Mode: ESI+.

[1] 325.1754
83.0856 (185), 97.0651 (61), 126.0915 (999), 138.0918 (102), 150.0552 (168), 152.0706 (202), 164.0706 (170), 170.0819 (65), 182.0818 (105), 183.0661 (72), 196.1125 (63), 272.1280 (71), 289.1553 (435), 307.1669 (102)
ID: Ion C16H25N2O5+, likely [M+H]+ of C16H24N2O5; structure open. Elutes at 13.1 min.
Peak assignments: 83.0856: C6H11+ | 97.0651: C6H9O+ | 126.0915: C7H12NO+ | 138.0918: C8H12NO+ | 150.0552: C8H8NO2+ | 152.0706: C8H10NO2+ | 164.0706: C9H10NO2+ | 170.0819: C8H12NO3+ | 182.0818: C9H12NO3+ | 183.0661: C9H11O4+ | 196.1125: C14H14N+ | 272.1280: C16H18NO3+ | 289.1553: C16H21N2O3+

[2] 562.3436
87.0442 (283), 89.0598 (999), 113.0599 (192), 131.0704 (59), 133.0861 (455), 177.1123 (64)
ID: Ion C24H52NO13+, likely [M+NH4]+ of C24H48O13; structure open. Elutes at 13.5 min.
Candidates for C24H48O13 [M+NH4]+, with the chance of each: COC(=O)CCOCCOCCOCCOCCOCCOCCOCCOCCOCCOCCO: 0.40 | O=C(O)CCCOCCOCCOCCOCCOCCOCCOCCOCCOCCOCCO (in silico): 0.04 | none of these: 0.56
Peak assignments: 87.0442: C4H7O2+ | 89.0598: C4H9O2+ | 113.0599: C6H9O2+ | 131.0704: C6H11O3+ | 133.0861: C6H13O3+ | 177.1123: C8H17O4+

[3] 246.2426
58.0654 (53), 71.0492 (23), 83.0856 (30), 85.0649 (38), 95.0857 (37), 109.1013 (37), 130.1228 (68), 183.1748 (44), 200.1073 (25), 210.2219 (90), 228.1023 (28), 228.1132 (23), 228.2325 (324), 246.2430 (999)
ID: Ion C14H32NO2+, likely [M+H]+ of C14H31NO2; structure open. Elutes at 13.7 min.
Peak assignments: 58.0654: C3H8N+ | 71.0492: C4H7O+ | 83.0856: C6H11+ | 85.0649: C5H9O+ | 95.0857: C7H11+ | 109.1013: C8H13+ | 130.1228: C7H16NO+ | 183.1748: C12H23O+ | 210.2219: C14H28N+ | 228.2325: C14H30NO+ | 246.2430: C14H32NO2+ (precursor)

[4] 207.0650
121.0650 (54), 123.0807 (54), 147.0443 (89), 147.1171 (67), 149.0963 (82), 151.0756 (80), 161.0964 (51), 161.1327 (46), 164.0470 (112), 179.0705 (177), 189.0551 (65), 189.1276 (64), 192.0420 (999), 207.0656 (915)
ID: Composition C11H11O4+; not identified further. Elutes at 13.2 min.
Peak assignments: 121.0650: C8H9O+ | 123.0807: C8H11O+ | 147.0443: C9H7O2+ | 151.0756: C9H11O2+ | 164.0470: C9H8O3+• | 179.0705: C10H11O3+ | 189.0551: C11H9O3+ | 192.0420: C10H8O4+• | 207.0656: C11H11O4+ (precursor)

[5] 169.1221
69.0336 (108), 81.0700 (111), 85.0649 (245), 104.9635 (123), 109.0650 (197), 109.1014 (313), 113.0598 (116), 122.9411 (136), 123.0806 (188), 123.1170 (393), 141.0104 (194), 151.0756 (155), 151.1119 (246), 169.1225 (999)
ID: Composition C10H17O2+; not identified further. Elutes at 13.5 min.
Peak assignments: 69.0336: C4H5O+ | 81.0700: C6H9+ | 85.0649: C5H9O+ | 109.0650: C7H9O+ | 109.1014: C8H13+ | 113.0598: C6H9O2+ | 123.0806: C8H11O+ | 123.1170: C9H15+ | 151.1119: C10H15O+ | 169.1225: C10H17O2+ (precursor)

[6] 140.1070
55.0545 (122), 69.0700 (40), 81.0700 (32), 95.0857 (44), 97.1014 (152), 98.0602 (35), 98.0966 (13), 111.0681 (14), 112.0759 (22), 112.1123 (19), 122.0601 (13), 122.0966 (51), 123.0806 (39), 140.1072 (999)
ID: Composition C8H14NO+; not identified further. Elutes at 13.6 min.
Peak assignments: 55.0545: C4H7+ | 69.0700: C5H9+ | 81.0700: C6H9+ | 95.0857: C7H11+ | 97.1014: C7H13+ | 98.0602: C5H8NO+ | 98.0966: C6H12N+ | 112.0759: C6H10NO+ | 112.1123: C7H14N+ | 122.0966: C8H12N+ | 123.0806: C8H11O+ | 140.1072: C8H14NO+ (precursor)

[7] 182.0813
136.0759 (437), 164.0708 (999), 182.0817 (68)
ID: Composition C9H12NO3+; not identified further. Elutes at 13.3 min.
Peak assignments: 136.0759: C8H10NO+ | 164.0708: C9H10NO2+ | 182.0817: C9H12NO3+ (precursor)

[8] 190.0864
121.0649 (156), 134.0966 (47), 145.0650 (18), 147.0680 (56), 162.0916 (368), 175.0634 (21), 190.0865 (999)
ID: Composition C11H12NO2+; not identified further. Elutes at 13.6 min.
Peak assignments: 121.0649: C8H9O+ | 134.0966: C9H12N+ | 145.0650: C10H9O+ | 147.0680: C9H9NO+• | 162.0916: C10H12NO+ | 190.0865: C11H12NO2+ (precursor)

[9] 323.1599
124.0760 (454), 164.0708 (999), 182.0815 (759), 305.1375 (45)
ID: Best ion formula, uncertain: C16H23N2O5+. Elutes at 13.3 min.
Peak assignments: 124.0760: C7H10NO+ | 164.0708: C9H10NO2+ | 182.0815: C9H12NO3+

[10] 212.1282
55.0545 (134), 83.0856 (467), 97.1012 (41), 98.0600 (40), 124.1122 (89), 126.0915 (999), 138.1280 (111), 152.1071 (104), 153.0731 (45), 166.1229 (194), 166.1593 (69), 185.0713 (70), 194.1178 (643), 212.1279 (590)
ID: Ion C11H18NO3+, likely [M+H]+ of C11H17NO3; structure open. Elutes at 13.5 min.
Peak assignments: 55.0545: C4H7+ | 83.0856: C6H11+ | 97.1012: C7H13+ | 98.0600: C5H8NO+ | 124.1122: C8H14N+ | 126.0915: C7H12NO+ | 138.1280: C9H16N+ | 152.1071: C9H14NO+ | 166.1229: C10H16NO+ | 194.1178: C11H16NO2+ | 212.1279: C11H18NO3+ (precursor)

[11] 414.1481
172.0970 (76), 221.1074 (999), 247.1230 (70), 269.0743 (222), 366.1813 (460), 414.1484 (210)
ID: Ion C21H24N3O4S+, likely [M+H]+ of C21H23N3O4S; structure open. Elutes at 13.4 min.
Candidates for C21H23N3O4S [M+H]+, with the chance of each: O=C(O)COCCN1CCN(C2=Nc3ccccc3S(=O)c3ccccc32)CC1 (in silico): 0.20 | none of these: 0.80
Peak assignments: 172.0970: C8H14NO3+ | 221.1074: C15H13N2+ | 247.1230: C17H15N2+ | 269.0743: C15H13N2OS+ | 366.1813: C21H24N3O3+ | 414.1484: C21H24N3O4S+ (precursor)

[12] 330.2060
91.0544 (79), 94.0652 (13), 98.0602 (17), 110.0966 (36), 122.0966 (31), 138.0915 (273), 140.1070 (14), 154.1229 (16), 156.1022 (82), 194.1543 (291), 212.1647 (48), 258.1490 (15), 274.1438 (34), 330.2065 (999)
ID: Ion C20H28NO3+, likely [M]+ of C20H28NO3; structure open. Elutes at 13.4 min.
Candidates for C20H28NO3 [M]+, with the chance of each: CCCC[N+]1(C)C2CC(OC(=O)Cc3ccccc3)CC1C1OC12: 0.10 | CC(C)C[N+]1(C)C2CC(OC(=O)Cc3ccccc3)CC1C1OC12 (in silico): 0.06 | none of these: 0.84
Peak assignments: 91.0544: C7H7+ | 94.0652: C6H8N+ | 98.0602: C5H8NO+ | 110.0966: C7H12N+ | 122.0966: C8H12N+ | 138.0915: C8H12NO+ | 140.1070: C8H14NO+ | 154.1229: C9H16NO+ | 156.1022: C8H14NO2+ | 194.1543: C12H20NO+ | 212.1647: C12H22NO2+ | 258.1490: C16H20NO2+ | 274.1438: C16H20NO3+ | 330.2065: C20H28NO3+ (precursor)

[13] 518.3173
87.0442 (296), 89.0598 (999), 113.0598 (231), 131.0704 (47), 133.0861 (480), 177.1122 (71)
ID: Ion C22H48NO12+, likely [M+NH4]+ of C22H44O12; structure open. Elutes at 13.3 min.
Candidates, with the chance of each: COC(=O)CCOCCOCCOCCOCCOCCOCCOCCOCCOCCO as [M+NH4]+: 0.10 | OCCOCCOCCOCCOCCOC=COCCOCCOCCOCCOCCO as [M+NH4]+ (in silico): 0.07 | NOCCOCCOCCOCCOCCOCCOCCOCCOCCOCCOCCO as [M+H]+: 0.03 | none of these: 0.80
Peak assignments: 87.0442: C4H7O2+ | 89.0598: C4H9O2+ | 113.0598: C6H9O2+ | 131.0704: C6H11O3+ | 133.0861: C6H13O3+ | 177.1122: C8H17O4+

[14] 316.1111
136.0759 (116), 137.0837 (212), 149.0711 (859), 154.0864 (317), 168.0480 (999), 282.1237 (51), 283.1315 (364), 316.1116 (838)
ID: C16H17N3O2S, seen as [M+H]+. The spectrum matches Omeprazole 4-desmethylthioether, c12ccc(OC)cc1nc(SCc1ncc(C)c(O)c1C)[nH]2 (MSI level 2). Elutes at 13.3 min.
Peak assignments: 136.0759: C8H10NO+ from *Cc1ncc(C)c(O)c1C | 137.0837: C8H11NO+• | 149.0711: C8H9N2O+ from *c1nc2cc(OC)ccc2[nH]1 | 168.0480: C8H10NOS+ from *SCc1ncc(C)c(O)c1C | 282.1237: C16H16N3O2+ | 283.1315: C16H17N3O2+• | 316.1116: C16H18N3O2S+ (precursor)

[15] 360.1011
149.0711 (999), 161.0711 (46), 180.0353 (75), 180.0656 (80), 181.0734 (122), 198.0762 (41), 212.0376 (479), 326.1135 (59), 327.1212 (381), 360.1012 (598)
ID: Omeprazole sulfide 5-carboxylic acid, C17H17N3O4S, [M+H]+, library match (level 2). SMILES COc1ccc2[nH]c(SCc3ncc(C(=O)O)c(OC)c3C)nc2c1 No standard was run, so an isomer is possible. Elutes at 13.3 min.
Peak assignments: 149.0711: C8H9N2O+ from *c1nc2cc(OC)ccc2[nH]1 | 161.0711: C9H9N2O+ | 180.0656: C9H10NO3+ from *Cc1ncc(C(=O)O)c(OC)c1C | 181.0734: C9H11NO3+• | 212.0376: C9H10NO3S+ from *SCc1ncc(C(=O)O)c(OC)c1C | 326.1135: C17H16N3O4+ | 327.1212: C17H17N3O4+• | 360.1012: C17H18N3O4S+ (precursor)

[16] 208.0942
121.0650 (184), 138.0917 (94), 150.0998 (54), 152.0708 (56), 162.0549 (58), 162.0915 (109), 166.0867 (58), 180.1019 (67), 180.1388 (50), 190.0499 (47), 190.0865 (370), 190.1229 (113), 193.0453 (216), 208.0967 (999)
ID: Composition C11H14NO3+; not identified further. Elutes at 13.3 min.
Peak assignments: 121.0650: C8H9O+ | 138.0917: C8H12NO+ | 152.0708: C8H10NO2+ | 162.0549: C9H8NO2+ | 162.0915: C10H12NO+ | 166.0867: C9H12NO2+ | 180.1019: C10H14NO2+ | 190.0865: C11H12NO2+ | 208.0967: C11H14NO3+ (precursor)

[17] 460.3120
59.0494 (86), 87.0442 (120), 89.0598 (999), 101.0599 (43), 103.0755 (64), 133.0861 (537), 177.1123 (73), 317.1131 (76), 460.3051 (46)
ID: Ion C20H46NO10+, likely [M+NH4]+ of C20H42O10; structure open. Likely class: Organooxygen compounds. Elutes at 13.6 min.
Candidates for C20H42O10 [M+NH4]+, with the chance of each: CC(O)COC(C)COCCOCCOCCOCCOCCOCCOCCO (in silico): 0.09 | CC(CO)OCC(C)OCCOCCOCCOCCOCCOCCOCCO (in silico): 0.06 | none of these: 0.85
Peak assignments: 59.0494: C3H7O+ | 87.0442: C4H7O2+ | 89.0598: C4H9O2+ | 101.0599: C5H9O2+ | 103.0755: C5H11O2+ | 133.0861: C6H13O3+ | 177.1123: C8H17O4+

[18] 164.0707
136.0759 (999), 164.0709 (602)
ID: Composition C9H10NO2+; not identified further. Elutes at 13.4 min.
Peak assignments: 136.0759: C8H10NO+ | 164.0709: C9H10NO2+ (precursor)

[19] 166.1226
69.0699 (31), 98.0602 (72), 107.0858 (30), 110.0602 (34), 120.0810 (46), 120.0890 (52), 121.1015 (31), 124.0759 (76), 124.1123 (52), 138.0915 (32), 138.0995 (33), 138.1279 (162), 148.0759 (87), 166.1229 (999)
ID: Composition C10H16NO+; not identified further. Elutes at 13.5 min.
Peak assignments: 69.0699: C5H9+ | 98.0602: C5H8NO+ | 107.0858: C8H11+ | 110.0602: C6H8NO+ | 120.0810: C8H10N+ | 121.1015: C9H13+ | 124.0759: C7H10NO+ | 124.1123: C8H14N+ | 138.0915: C8H12NO+ | 138.1279: C9H16N+ | 166.1229: C10H16NO+ (precursor)

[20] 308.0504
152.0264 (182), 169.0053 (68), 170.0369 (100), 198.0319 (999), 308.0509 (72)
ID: Clopidogrel carboxylic acid, O=C(O)C(c1ccccc1Cl)N1CCc2sccc2C1; C15H14ClNO2S, [M+H]+. No standard was run. Elutes at 13.5 min.
Candidates for C15H14ClNO2S [M+H]+, with the chance of each: Clopidogrel carboxylic acid, O=C(O)C(c1ccccc1Cl)N1CCc2sccc2C1: 0.99 | none of these: 0.01
Peak assignments: 152.0264: C8H7ClN+ | 169.0053: C8H6ClO2+ from *C(C(=O)O)c1ccccc1Cl | 170.0369: C8H9ClNO+ | 198.0319: C9H9ClNO2+ | 308.0509: C15H15ClNO2S+ (precursor)

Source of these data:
Mass spectrometer: Q Exactive HF
Preparation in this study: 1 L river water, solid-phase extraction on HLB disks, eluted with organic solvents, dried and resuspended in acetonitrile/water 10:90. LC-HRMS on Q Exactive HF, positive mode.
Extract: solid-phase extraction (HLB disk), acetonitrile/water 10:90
Material: river surface water
Method: LC-HRMS Q Exactive HF, positive mode
Setting: river, Luxembourg monitoring
Data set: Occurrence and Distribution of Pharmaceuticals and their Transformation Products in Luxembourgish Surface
